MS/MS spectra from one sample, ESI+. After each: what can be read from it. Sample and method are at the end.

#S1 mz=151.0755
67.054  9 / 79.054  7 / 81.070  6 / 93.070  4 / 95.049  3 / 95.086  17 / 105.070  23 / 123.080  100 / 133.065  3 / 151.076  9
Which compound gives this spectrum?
Composition C9H11O2+; not identified further. Possibly formed in the source. Retention 247 s.
Assigned peaks: 67.054 = C5H7+ (C4H4O2 lost) | 79.054 = C6H7+ (C3H4O2 lost) | 81.070 = C6H9+ (C3H2O2 lost) | 95.086 = C7H11+ (C2O2 lost) | 105.070 = C8H9+ (CH2O2 lost) | 123.080 = C8H11O+ (CO lost) | 151.076 = C9H11O2+ precursor

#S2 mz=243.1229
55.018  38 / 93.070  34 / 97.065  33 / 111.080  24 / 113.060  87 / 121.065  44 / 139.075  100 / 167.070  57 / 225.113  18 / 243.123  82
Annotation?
Composition C12H19O5+; not identified further. Retention 247 s.
Assigned peaks: 55.018 = C3H3O+ | 93.070 = C7H9+ | 97.065 = C6H9O+ | 111.080 = C7H11O+ | 113.060 = C6H9O2+ | 121.065 = C8H9O+ | 139.075 = C8H11O2+ | 167.070 = C9H11O3+ (C3H8O2 lost) | 225.113 = C12H17O4+ (H2O lost) | 243.123 = C12H19O5+ precursor

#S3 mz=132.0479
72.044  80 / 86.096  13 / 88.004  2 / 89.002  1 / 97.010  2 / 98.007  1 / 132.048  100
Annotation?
Composition C5H10NOS+; not identified further. Possibly formed in the source. Retention 246 s.
Assigned peaks: 72.044 = C3H6NO+ (C2H4S lost) | 132.048 = C5H10NOS+ precursor

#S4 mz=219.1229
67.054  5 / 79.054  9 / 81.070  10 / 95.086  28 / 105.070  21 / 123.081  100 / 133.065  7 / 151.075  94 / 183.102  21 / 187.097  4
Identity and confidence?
Composition C10H19O5+; not identified further. Class: Hydroxy acids and derivatives. Retention 248 s.
Assigned peaks: 67.054 = C5H7+ | 79.054 = C6H7+ | 81.070 = C6H9+ | 95.086 = C7H11+ | 105.070 = C8H9+ | 123.081 = C8H11O+ (C2H8O4 lost) | 133.065 = C9H9O+ (CH10O4 lost) | 151.075 = C9H11O2+ (CH8O3 lost) | 183.102 = C10H15O3+ (2 H2O lost)

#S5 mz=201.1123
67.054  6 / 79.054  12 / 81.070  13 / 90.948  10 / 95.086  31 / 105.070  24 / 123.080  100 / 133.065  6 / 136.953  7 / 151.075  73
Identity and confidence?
Composition C10H17O4+; not identified further. Retention 246 s.
Assigned peaks: 67.054 = C5H7+ | 79.054 = C6H7+ | 81.070 = C6H9+ | 95.086 = C7H11+ | 105.070 = C8H9+ (C2H8O4 lost) | 123.080 = C8H11O+ (C2H6O3 lost) | 133.065 = C9H9O+ (CH8O3 lost) | 151.075 = C9H11O2+ (CH6O2 lost)

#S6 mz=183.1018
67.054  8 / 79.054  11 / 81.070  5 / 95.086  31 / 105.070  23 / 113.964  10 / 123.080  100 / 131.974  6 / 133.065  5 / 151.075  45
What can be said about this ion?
Composition C10H15O3+; not identified further. Possibly formed in the source. Retention 247 s.
Assigned peaks: 67.054 = C5H7+ | 79.054 = C6H7+ | 81.070 = C6H9+ | 95.086 = C7H11+ (C3H4O3 lost) | 105.070 = C8H9+ (C2H6O3 lost) | 123.080 = C8H11O+ (C2H4O2 lost) | 133.065 = C9H9O+ (CH6O2 lost) | 151.075 = C9H11O2+ (CH4O lost)

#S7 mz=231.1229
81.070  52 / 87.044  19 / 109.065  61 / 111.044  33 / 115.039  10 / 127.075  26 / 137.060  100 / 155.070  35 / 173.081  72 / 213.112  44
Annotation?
Best ion formula, uncertain: C11H19O5+. Retention 249 s.
Assigned peaks: 81.070 = C6H9+ | 87.044 = C4H7O2+ | 109.065 = C7H9O+ | 111.044 = C6H7O2+ | 115.039 = C5H7O3+ | 127.075 = C7H11O2+ | 137.060 = C8H9O2+ (C3H10O3 lost) | 155.070 = C8H11O3+ (C3H8O2 lost) | 173.081 = C8H13O4+ (C3H6O lost) | 213.112 = C11H17O4+ (H2O lost)

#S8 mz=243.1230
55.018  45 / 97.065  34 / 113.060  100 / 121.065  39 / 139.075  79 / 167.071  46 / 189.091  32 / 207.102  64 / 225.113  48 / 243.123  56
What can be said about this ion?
Composition C12H19O5+; not identified further. Retention 243 s.
Assigned peaks: 55.018 = C3H3O+ | 97.065 = C6H9O+ | 113.060 = C6H9O2+ | 121.065 = C8H9O+ | 139.075 = C8H11O2+ | 167.071 = C9H11O3+ (C3H8O2 lost) | 189.091 = C12H13O2+ (3 H2O lost) | 207.102 = C12H15O3+ (2 H2O lost) | 225.113 = C12H17O4+ (H2O lost) | 243.123 = C12H19O5+ precursor

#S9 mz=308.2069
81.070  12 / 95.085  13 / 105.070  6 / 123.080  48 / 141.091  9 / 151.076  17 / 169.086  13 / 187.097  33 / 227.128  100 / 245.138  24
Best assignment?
Likely formula C14H26O6 ([M+NH4]+, ion C14H30NO6+). Retention 243 s.
Assigned peaks: 81.070 = C6H9+ | 95.085 = C7H11+ | 105.070 = C8H9+ | 123.080 = C8H11O+ | 141.091 = C8H13O2+ | 151.076 = C9H11O2+ | 169.086 = C9H13O3+ | 227.128 = C12H19O4+ (C2H11NO2 lost) | 245.138 = C12H21O5+ (C2H9NO lost)

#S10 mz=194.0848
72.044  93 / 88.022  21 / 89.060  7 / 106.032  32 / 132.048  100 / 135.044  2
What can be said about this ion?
Likely formula C7H15NO3S ([M+H]+, ion C7H16NO3S+). Retention 247 s.
Assigned peaks: 72.044 = C3H6NO+ | 88.022 = C3H6NS+ | 89.060 = C4H9O2+ | 106.032 = C3H8NOS+ (C4H8O2 lost) | 132.048 = C5H10NOS+ (C2H6O2 lost)
Candidates for C7H15NO3S [M+H]+, with the chance of each: CN(C)C(=S)OCCOCCO (in silico): 10% | CC(OCCO)SC(=O)N(C)C (in silico): 3% | other: 87%

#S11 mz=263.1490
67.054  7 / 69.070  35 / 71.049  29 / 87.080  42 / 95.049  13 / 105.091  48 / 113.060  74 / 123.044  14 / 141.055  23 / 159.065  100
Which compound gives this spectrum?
Likely formula C12H22O6 ([M+H]+, ion C12H23O6+). Class: Hydroxy acids and derivatives. Retention 249 s.
Assigned peaks: 67.054 = C5H7+ | 69.070 = C5H9+ | 71.049 = C4H7O+ | 87.080 = C5H11O+ | 95.049 = C6H7O+ | 105.091 = C5H13O2+ | 113.060 = C6H9O2+ | 123.044 = C7H7O2+ | 141.055 = C7H9O3+ | 159.065 = C7H11O4+

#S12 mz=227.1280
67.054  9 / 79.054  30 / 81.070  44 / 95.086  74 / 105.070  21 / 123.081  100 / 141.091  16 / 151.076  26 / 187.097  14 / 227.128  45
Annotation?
Level 3: related to the [M+H]+ ion of Cantharidin, CC12C(=O)OC(=O)C1(C)C1CCC2O1, with +C2H6 (+30.0470 Da). That gives C12H18O4 ([M+H]+). The scaffold is a hypothesis. May be an in-source fragment of S9. Retention 242 s.
Assigned peaks: 67.054 = C5H7+ | 79.054 = C6H7+ | 81.070 = C6H9+ | 95.086 = C7H11+ | 105.070 = C8H9+ | 123.081 = C8H11O+ | 141.091 = C8H13O2+ (C4H6O2 lost) | 151.076 = C9H11O2+ (C3H8O2 lost) | 227.128 = C12H19O4+ precursor

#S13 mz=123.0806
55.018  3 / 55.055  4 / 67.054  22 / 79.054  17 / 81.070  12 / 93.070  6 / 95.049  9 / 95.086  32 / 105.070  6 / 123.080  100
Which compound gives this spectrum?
Composition C8H11O+; not identified further. Retention 246 s.
Assigned peaks: 55.018 = C3H3O+ (C5H8 lost) | 55.055 = C4H7+ (C4H4O lost) | 67.054 = C5H7+ (C3H4O lost) | 79.054 = C6H7+ (C2H4O lost) | 81.070 = C6H9+ (C2H2O lost) | 93.070 = C7H9+ (CH2O lost) | 95.049 = C6H7O+ (C2H4 lost) | 95.086 = C7H11+ (CO lost) | 105.070 = C8H9+ (H2O lost) | 123.080 = C8H11O+ precursor

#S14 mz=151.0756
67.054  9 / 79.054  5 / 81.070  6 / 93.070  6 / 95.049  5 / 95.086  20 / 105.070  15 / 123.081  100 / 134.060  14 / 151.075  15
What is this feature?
Composition C9H11O2+; not identified further. Retention 242 s.
Assigned peaks: 67.054 = C5H7+ (C4H4O2 lost) | 79.054 = C6H7+ (C3H4O2 lost) | 81.070 = C6H9+ (C3H2O2 lost) | 93.070 = C7H9+ (C2H2O2 lost) | 95.049 = C6H7O+ (C3H4O lost) | 95.086 = C7H11+ (C2O2 lost) | 105.070 = C8H9+ (CH2O2 lost) | 123.081 = C8H11O+ (CO lost) | 151.075 = C9H11O2+ precursor

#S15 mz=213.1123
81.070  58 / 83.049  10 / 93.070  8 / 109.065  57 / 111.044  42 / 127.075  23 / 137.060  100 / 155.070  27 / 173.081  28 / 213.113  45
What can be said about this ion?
Composition C11H17O4+; not identified further. Retention 247 s.
Assigned peaks: 81.070 = C6H9+ | 83.049 = C5H7O+ | 93.070 = C7H9+ | 109.065 = C7H9O+ | 111.044 = C6H7O2+ | 127.075 = C7H11O2+ (C4H6O2 lost) | 137.060 = C8H9O2+ (C3H8O2 lost) | 155.070 = C8H11O3+ (C3H6O lost) | 173.081 = C8H13O4+ (C3H4 lost) | 213.113 = C11H17O4+ precursor

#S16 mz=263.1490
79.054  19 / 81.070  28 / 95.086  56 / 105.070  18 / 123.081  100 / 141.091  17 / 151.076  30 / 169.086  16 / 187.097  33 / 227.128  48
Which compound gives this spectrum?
Likely formula C12H22O6 ([M+H]+, ion C12H23O6+). Retention 242 s.
Assigned peaks: 79.054 = C6H7+ | 81.070 = C6H9+ | 95.086 = C7H11+ | 105.070 = C8H9+ | 123.081 = C8H11O+ | 141.091 = C8H13O2+ | 151.076 = C9H11O2+ | 169.086 = C9H13O3+ (C3H10O3 lost) | 187.097 = C9H15O4+ (C3H8O2 lost) | 227.128 = C12H19O4+ (2 H2O lost)

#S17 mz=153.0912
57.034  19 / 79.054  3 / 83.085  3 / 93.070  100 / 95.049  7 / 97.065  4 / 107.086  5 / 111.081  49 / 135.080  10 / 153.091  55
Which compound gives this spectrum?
Composition C9H13O2+; not identified further. Retention 244 s.
Assigned peaks: 57.034 = C3H5O+ (C6H8O lost) | 93.070 = C7H9+ (C2H4O2 lost) | 95.049 = C6H7O+ (C3H6O lost) | 107.086 = C8H11+ (CH2O2 lost) | 111.081 = C7H11O+ (C2H2O lost) | 135.080 = C9H11O+ (H2O lost) | 153.091 = C9H13O2+ precursor

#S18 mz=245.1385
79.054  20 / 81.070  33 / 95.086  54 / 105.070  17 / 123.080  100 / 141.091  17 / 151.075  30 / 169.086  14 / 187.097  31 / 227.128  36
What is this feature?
Composition C12H21O5+; not identified further. Retention 243 s.
Assigned peaks: 79.054 = C6H7+ | 81.070 = C6H9+ | 95.086 = C7H11+ | 105.070 = C8H9+ | 123.080 = C8H11O+ | 141.091 = C8H13O2+ | 151.075 = C9H11O2+ (C3H10O3 lost) | 169.086 = C9H13O3+ (C3H8O2 lost) | 187.097 = C9H15O4+ (C3H6O lost) | 227.128 = C12H19O4+ (H2O lost)

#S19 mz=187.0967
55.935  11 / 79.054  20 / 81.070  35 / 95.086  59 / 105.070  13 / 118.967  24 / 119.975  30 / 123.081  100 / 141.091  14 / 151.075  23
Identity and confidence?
Composition C9H15O4+; not identified further. Retention 248 s.
Assigned peaks: 79.054 = C6H7+ | 81.070 = C6H9+ | 95.086 = C7H11+ (C2H4O4 lost) | 105.070 = C8H9+ (CH6O4 lost) | 123.081 = C8H11O+ (CH2O2 + H2O lost) | 141.091 = C8H13O2+ (CH2O2 lost) | 151.075 = C9H11O2+ (2 H2O lost)

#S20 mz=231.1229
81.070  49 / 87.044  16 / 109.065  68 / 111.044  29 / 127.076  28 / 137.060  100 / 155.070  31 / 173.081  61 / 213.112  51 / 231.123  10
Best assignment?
Best ion formula, uncertain: C11H19O5+. Retention 245 s.
Assigned peaks: 81.070 = C6H9+ | 87.044 = C4H7O2+ | 109.065 = C7H9O+ | 111.044 = C6H7O2+ | 127.076 = C7H11O2+ | 137.060 = C8H9O2+ (C3H10O3 lost) | 155.070 = C8H11O3+ (C3H8O2 lost) | 173.081 = C8H13O4+ (C3H6O lost) | 213.112 = C11H17O4+ (H2O lost) | 231.123 = C11H19O5+ precursor

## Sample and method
Organism or sample type: Mus musculus
Mass spectrometer: Q Exactive
Material: blood serum
Extract: 70% methanol
Study: BAAT knockout mouse metabolome
Keywords: Mouse, bile acid, BAAT
Accession: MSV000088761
